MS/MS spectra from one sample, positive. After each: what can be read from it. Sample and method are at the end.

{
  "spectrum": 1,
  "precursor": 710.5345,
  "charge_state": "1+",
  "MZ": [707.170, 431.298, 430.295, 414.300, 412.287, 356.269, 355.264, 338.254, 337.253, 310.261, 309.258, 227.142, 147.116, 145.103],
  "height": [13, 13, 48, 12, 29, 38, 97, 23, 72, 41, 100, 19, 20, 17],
  "label": ["", "", "C26H40NO4+", "C26H40NO3+", "C26H38NO3+", "", "C24H35O2+", "", "C24H33O+", "", "C23H33+", "", "", ""]
}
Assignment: Likely formula C44H71NO6 ([M+H]+, ion C44H72NO6+). Likely class: Steroids and steroid derivatives. Confidence 0.95. Retention 574 s.
Structure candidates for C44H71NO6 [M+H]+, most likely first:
  CCCCCC=CCC=CCCCCCCCC(=O)OC1CCC2(C)C(CCC3C2CC(=O)C2(C)C(C(C)CCC(=O)NCC(=O)O)CCC32)C1 (in silico) (0.21)
  none of these (0.79)

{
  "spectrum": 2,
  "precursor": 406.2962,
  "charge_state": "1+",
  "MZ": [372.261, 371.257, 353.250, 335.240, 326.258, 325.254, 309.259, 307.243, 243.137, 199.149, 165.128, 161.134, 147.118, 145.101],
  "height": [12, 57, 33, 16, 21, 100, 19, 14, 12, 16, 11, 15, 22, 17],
  "label": ["", "", "", "", "", "C23H33O+ loss of CH7NO3", "C23H33+ loss of CH7NO4", "C23H31+ loss of CH9NO4", "", "C15H19+", "C11H17O+", "", "C11H15+", "C11H13+"]
}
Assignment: Likely formula C24H36O4 ([M+NH4]+, ion C24H40NO4+). Likely class: Steroids and steroid derivatives. Confidence 0.95. Retention 342 s.
Structure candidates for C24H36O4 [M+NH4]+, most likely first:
  3,12-Diketocholanic acid, CC(CCC(=O)O)C1CCC2C3CCC4CC(=O)CCC4(C)C3CC(=O)C12C (0.45)
  3,7-Diketocholanic acid, CC(CCC(=O)O)C1CCC2C3C(=O)CC4CC(=O)CCC4(C)C3CCC12C (0.07)
  none of these (0.48)

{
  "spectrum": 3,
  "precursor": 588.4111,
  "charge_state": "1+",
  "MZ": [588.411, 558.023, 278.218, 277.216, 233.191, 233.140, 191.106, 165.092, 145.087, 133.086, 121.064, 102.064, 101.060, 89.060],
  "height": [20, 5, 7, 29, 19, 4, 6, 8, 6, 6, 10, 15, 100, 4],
  "label": ["C31H58NO9+ precursor", "", "", "C18H29O2+", "C16H25O+", "", "", "", "C7H13O3+", "", "C8H9O+", "", "C5H9O2+", ""]
}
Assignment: Likely formula C31H54O9 ([M+NH4]+, ion C31H58NO9+). Confidence 0.98. Retention 447 s.
Structure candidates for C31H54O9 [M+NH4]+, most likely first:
  CCCCCCCCc1ccc(OCCOCCOCCOCCOCCOCCOCCOC(=O)CC)cc1 (in silico) (0.18)
  CCCCCCCCc1ccc(OCCOCCOCCOCCOCCOCCOCCC(=O)OCC)cc1 (0.05)
  CCC(=O)OCCOCCOCCOCCOCCOCCOCCOc1ccc(C(C)(C)CC(C)(C)C)cc1 (in silico) (0.03)
  none of these (0.74)

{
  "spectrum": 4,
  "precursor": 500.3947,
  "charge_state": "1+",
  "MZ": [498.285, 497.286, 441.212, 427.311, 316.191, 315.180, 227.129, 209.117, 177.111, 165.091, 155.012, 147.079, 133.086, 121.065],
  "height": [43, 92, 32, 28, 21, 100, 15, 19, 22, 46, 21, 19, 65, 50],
  "label": ["", "", "", "", "", "C16H27O6+", "C12H19O4+", "C12H17O3+", "", "C10H13O2+", "", "", "", "C8H9O+"]
}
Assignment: Likely formula C28H50O6 ([M+NH4]+, ion C28H54NO6+). Likely class: Benzene and substituted derivatives. Confidence 0.92. Retention 469 s.
Structure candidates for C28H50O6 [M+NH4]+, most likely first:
  CC(C)(C)CC(C)(C)c1ccc(OCCOCCOCCOCCOCCOC(C)(C)C)cc1 (in silico) (0.17)
  none of these (0.83)

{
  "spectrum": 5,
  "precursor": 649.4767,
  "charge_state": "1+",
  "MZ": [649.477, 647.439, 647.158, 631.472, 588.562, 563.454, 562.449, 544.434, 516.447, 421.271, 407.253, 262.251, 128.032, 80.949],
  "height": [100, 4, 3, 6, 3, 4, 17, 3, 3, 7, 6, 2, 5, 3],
  "label": ["C35H66N2NaO7+ precursor", "", "", "", "", "", "C34H60NO5+ loss of CH6NNaO2", "C32H59NNaO4+", "", "", "C20H36N2NaO5+", "C16H33NNa+", "C3H7NNaO3+", ""]
}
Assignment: Likely formula C35H66N2O7 ([M+Na]+, ion C35H66N2NaO7+). Confidence 0.90. Retention 577 s.

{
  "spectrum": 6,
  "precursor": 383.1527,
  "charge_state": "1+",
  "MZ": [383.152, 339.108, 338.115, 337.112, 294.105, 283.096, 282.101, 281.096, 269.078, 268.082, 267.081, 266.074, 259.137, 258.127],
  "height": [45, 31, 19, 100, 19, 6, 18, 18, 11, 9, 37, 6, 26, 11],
  "label": ["C22H24ClN2O2+ precursor", "", "", "C20H18ClN2O+ loss of C2H6O", "C19H17ClN+ loss of C3H7NO2", "", "", "C18H16ClN+•", "", "", "C17H14ClN+•", "C17H13ClN+", "C19H17N+•", "C19H16N+"]
}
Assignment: Likely formula C22H23ClN2O2 ([M+H]+, ion C22H24ClN2O2+). Likely class: Benzazepines. Confidence 0.99. Retention 290 s.

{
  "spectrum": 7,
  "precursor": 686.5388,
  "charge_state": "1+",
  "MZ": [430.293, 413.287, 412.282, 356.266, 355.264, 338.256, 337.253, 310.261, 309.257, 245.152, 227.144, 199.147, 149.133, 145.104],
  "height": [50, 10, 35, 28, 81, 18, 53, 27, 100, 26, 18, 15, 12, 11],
  "label": ["", "", "C23H40O6+•", "", "C24H35O2+", "", "C24H33O+", "", "C23H33+", "", "C16H19O+", "", "C11H17+", ""]
}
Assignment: The ion is C42H72NO6+. Likely class: Steroids and steroid derivatives. Confidence 0.99. Retention 597 s.

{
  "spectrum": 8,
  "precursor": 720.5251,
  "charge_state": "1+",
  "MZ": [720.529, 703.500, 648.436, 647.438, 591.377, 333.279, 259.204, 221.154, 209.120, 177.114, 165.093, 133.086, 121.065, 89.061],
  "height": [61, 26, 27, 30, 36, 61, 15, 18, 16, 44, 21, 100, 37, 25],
  "label": ["C38H74NO11+ precursor", "C38H71O11+ loss of NH3", "", "C34H63O11+ loss of C4H11N", "C30H55O11+", "C22H37O2+", "", "C14H21O2+", "C15H15N+•", "", "", "", "C8H9O+", ""]
}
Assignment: Likely formula C38H70O11 ([M+NH4]+, ion C38H74NO11+). Likely class: Benzene and substituted derivatives. Confidence 0.92. Retention 464 s.

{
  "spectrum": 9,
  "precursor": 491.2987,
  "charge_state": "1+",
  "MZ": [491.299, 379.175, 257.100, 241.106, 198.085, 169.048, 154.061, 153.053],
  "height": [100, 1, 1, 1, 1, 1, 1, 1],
  "label": ["C26H44NaO7+ precursor", "C18H28NaO7+", "C10H18NaO6+", "C10H18NaO5+", "", "C6H10NaO4+", "", "C6H10NaO3+"]
}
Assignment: Likely formula C26H44O7 ([M+Na]+, ion C26H44NaO7+). Confidence 0.94. Retention 435 s.

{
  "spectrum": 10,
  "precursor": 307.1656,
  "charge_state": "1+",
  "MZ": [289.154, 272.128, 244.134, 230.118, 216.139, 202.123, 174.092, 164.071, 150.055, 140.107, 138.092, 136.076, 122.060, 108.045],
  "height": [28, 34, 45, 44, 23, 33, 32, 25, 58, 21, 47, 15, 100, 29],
  "label": ["C16H21N2O3+ loss of H2O", "C16H18NO3+ loss of H2O + NH3", "C15H18NO2+ loss of CH5NO2", "C14H16NO2+ loss of C2H7NO2", "C14H18NO+ loss of C2H5NO3", "C13H16NO+", "C11H12NO+", "C9H10NO2+", "C8H8NO2+", "C8H14NO+", "C8H12NO+", "C8H10NO+", "C7H8NO+", "C6H6NO+"]
}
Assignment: Likely formula C16H22N2O4 ([M+H]+, ion C16H23N2O4+). Confidence 0.90. Retention 227 s.

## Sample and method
Species: Homo sapiens
Instrument: maXis
Preparation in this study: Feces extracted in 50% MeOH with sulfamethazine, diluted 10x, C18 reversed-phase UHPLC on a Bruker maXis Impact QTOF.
Treatment: with buffer
Method: C18 RP-UHPLC, Bruker maXis Impact
Extract: 50% methanol
Clinical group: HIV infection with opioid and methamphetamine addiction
Material: feces
Project: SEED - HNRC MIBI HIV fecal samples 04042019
